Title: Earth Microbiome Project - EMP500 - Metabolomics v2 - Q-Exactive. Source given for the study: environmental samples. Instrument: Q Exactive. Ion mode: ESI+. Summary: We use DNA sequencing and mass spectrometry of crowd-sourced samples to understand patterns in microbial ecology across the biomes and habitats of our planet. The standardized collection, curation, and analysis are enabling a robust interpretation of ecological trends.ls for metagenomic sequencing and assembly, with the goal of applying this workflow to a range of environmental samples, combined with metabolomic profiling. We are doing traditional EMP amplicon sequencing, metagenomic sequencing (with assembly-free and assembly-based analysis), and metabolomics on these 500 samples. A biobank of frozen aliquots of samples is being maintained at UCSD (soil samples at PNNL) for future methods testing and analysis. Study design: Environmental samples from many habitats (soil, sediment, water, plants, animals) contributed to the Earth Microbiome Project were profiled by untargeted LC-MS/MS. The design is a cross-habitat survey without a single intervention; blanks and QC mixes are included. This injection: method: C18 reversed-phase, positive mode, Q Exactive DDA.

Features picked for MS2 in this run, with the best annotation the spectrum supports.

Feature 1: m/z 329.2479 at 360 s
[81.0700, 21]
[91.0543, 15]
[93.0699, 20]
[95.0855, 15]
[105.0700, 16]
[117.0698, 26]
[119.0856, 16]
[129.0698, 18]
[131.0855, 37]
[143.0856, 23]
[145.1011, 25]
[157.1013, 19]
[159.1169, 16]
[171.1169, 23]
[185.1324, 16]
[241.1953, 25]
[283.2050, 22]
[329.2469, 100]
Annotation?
The ion is C22H33O2+.

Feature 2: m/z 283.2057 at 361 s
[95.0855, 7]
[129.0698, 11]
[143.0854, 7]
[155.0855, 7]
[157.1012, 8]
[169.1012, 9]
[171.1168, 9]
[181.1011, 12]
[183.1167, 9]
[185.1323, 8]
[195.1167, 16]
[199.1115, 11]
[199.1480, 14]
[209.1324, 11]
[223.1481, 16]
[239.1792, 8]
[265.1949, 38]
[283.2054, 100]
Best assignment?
The ion is C20H27O+.

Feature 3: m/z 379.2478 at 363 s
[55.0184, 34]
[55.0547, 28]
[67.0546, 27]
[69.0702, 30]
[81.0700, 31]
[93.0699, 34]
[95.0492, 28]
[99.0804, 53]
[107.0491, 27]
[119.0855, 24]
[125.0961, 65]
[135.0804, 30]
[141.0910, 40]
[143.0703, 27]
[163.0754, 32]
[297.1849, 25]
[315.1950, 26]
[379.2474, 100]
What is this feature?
The ion is C22H35O5+.

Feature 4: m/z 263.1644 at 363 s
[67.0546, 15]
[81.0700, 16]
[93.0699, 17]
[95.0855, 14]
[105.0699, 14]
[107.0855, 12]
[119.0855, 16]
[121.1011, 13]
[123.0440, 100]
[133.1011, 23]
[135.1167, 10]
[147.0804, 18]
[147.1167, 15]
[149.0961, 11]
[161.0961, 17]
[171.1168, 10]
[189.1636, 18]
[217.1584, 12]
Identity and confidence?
Fragment formulas: 189.1636 C14H21+, 123.0440 C7H7O2+. The ion is C16H23O3+.

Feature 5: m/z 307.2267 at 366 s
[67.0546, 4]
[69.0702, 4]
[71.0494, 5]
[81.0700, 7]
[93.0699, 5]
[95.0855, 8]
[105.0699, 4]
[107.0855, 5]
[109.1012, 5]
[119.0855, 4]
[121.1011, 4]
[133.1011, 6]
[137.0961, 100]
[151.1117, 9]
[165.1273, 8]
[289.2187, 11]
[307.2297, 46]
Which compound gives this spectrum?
Peaks explained: 165.1273 C11H17O+, 151.1117 C10H15O+, 137.0961 C9H13O+, 95.0855 C7H11+. The ion is C19H31O3+.

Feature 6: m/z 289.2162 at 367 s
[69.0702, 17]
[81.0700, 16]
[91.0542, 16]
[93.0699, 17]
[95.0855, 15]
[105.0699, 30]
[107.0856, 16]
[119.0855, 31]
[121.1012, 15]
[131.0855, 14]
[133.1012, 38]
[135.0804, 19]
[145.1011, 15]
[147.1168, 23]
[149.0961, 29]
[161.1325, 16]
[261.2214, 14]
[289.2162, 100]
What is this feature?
The ion is C19H29O2+.

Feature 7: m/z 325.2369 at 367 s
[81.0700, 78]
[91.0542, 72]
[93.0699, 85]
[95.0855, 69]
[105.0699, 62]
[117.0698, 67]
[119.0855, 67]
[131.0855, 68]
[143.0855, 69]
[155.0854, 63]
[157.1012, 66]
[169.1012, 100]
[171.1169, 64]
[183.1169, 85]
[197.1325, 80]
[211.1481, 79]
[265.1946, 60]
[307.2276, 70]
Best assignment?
Fragments: 211.1481 C16H19+, 169.1012 C13H13+, 93.0699 C7H9+. The ion is C19H33O4+.

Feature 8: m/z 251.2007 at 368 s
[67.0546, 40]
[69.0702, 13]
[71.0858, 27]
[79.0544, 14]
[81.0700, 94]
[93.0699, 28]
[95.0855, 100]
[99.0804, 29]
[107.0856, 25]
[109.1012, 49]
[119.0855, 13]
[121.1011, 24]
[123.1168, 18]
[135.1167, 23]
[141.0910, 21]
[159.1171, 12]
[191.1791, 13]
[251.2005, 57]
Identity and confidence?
The ion is C16H27O2+.

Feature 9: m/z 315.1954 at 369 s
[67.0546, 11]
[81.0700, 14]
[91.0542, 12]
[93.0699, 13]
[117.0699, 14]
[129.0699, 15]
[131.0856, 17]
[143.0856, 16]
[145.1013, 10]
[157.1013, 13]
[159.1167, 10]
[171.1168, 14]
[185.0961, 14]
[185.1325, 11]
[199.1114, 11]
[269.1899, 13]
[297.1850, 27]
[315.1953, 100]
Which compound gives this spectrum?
The ion is C20H27O3+.

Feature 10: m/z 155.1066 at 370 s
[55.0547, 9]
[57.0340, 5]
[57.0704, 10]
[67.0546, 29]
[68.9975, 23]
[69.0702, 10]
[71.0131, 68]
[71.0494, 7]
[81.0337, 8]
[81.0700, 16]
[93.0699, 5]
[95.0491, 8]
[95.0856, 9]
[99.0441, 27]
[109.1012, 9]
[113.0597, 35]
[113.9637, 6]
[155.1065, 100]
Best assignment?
The ion is C9H15O2+.

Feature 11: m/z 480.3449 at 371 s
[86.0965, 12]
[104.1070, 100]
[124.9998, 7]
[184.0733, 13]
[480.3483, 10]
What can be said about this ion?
The ion is C24H51NO6P+.

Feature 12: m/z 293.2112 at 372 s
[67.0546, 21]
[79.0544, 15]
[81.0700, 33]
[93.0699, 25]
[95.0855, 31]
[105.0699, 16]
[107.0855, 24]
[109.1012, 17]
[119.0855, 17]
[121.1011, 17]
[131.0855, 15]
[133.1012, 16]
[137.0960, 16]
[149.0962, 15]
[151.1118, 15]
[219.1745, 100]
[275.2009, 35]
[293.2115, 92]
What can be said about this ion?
The ion is C18H29O3+.

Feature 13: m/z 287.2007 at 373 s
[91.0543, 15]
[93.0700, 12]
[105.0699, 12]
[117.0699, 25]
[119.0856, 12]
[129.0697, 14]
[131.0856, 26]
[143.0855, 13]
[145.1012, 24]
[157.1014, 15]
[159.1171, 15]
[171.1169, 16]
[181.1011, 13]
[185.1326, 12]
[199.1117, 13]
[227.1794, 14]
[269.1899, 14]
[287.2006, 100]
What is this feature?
Fragment formulas: 145.1012 C11H13+, 117.0699 C9H9+. The ion is C19H27O2+.

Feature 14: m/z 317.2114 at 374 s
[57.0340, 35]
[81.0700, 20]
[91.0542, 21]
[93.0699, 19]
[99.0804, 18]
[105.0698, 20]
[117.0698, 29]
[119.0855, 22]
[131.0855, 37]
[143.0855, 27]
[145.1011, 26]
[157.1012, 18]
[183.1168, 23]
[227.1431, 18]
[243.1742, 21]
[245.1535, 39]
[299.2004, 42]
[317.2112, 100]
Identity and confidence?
The ion is C20H29O3+.

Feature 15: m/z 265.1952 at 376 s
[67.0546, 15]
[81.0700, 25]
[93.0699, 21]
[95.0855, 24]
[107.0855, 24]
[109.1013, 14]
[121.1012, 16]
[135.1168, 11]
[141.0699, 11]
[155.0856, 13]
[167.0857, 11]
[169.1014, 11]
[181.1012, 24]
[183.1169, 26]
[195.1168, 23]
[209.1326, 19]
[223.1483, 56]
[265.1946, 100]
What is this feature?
Main product ions: 223.1483 C17H19+, 183.1169 C14H15+, 181.1012 C14H13+, 81.0700 C6H9+. The ion is C20H25+.

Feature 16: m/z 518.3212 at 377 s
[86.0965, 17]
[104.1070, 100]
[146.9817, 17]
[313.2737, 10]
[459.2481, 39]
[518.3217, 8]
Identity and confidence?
C24H50NO7P, seen as [M+Na]+: LPC 16:0.

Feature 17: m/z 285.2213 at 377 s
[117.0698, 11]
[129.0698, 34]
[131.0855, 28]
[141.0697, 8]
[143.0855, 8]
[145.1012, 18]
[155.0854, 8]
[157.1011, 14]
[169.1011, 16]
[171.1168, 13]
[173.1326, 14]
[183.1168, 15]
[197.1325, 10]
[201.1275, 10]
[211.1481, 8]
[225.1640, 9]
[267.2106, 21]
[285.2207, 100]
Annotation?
The ion is C20H29O+.

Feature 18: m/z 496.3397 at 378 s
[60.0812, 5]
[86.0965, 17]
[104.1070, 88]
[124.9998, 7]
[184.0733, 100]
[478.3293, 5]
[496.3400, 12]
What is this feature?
Lipid: LPC 16:0 (C24H50NO7P, [M+H]+).

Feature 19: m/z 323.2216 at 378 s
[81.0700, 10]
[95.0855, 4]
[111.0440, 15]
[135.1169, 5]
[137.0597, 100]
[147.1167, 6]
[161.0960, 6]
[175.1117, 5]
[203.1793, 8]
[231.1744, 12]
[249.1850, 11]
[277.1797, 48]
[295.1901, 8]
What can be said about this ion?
Peaks explained: 277.1797 C17H25O3+, 231.1744 C16H23O+, 137.0597 C8H9O2+, 111.0440 C6H7O2+. The ion is C19H31O4+.

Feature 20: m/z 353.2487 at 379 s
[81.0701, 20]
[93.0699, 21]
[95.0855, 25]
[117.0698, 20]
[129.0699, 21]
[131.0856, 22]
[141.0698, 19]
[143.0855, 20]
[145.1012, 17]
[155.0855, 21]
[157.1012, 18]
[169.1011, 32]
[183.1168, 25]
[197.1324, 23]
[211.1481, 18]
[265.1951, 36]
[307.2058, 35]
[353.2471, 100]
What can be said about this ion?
The ion is C24H33O2+.
